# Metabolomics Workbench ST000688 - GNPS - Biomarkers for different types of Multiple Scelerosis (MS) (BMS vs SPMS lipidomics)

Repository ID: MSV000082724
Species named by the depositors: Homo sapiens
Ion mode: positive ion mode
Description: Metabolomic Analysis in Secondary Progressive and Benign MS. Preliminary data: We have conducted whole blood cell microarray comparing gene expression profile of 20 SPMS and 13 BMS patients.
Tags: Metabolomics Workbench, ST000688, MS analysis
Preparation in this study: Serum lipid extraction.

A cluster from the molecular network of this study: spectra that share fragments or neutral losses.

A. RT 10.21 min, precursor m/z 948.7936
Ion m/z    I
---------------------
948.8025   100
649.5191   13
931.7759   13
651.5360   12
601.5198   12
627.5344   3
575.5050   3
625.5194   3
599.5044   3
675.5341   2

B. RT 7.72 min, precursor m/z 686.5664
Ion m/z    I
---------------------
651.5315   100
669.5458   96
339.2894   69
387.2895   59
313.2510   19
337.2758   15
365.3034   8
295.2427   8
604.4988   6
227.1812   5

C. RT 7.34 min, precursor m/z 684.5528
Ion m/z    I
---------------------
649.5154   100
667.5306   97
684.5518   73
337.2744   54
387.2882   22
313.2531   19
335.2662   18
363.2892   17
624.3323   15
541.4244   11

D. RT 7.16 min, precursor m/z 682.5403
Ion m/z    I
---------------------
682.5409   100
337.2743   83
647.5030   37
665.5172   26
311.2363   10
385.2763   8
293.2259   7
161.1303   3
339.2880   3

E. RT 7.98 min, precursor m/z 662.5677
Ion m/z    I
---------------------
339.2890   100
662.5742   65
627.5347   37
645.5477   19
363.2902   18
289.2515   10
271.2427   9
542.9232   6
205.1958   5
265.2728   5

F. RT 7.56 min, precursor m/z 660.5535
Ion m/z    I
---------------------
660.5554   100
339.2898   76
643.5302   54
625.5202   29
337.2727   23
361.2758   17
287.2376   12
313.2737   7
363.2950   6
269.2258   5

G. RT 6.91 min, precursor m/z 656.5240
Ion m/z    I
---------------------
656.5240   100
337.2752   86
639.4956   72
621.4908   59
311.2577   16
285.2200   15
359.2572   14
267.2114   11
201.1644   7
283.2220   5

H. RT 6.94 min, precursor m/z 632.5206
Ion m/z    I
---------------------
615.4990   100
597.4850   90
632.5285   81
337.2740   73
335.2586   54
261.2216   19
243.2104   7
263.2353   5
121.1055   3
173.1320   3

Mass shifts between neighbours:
A - C: 264.2408 (+C18H32O)
B - C: 2.0136 (+H2)
C - H: 52.0322 (+C4H4)
B - F: 26.0129 (+C2H2)
B - E: 23.9987 (+C2)
D - H: 50.0197 (+C4H2)
G - H: 24.0034 (+C2)

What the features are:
A: Ion C61H106NO6+, likely [M+NH4]+ of C61H102O6; structure open. Class: Glycerolipids.
C: Level 3: DG 18:2_22:5 | C43H70O5 | [M+NH4]+.
B: Fragments are those of a diacylglycerol. Mass fits DG 18:1_22:5, C43H72O5, as [M+NH4]+.
H: Ion C39H70NO5+, likely [M+NH4]+ of C39H66O5; structure open. Class: Glycerolipids.
F: Ion formula C41H74NO5+; adduct and structure open. Class: Glycerolipids.
E: Ion C41H76NO5+, likely [M+NH4]+ of C41H72O5; structure open. Class: Glycerolipids.
D: Fragment formulas: 647.5030 C43H67O4+, 337.2743 C21H37O3+. Head-group and chain ions give diacylglycerol: DG 18:2_22:6, C43H68O5, [M+NH4]+. Double-bond positions are not determined.
G: DG 18:2_20:5, C41H66O5, [M+NH4]+; diacylglycerol by its class-specific fragments.
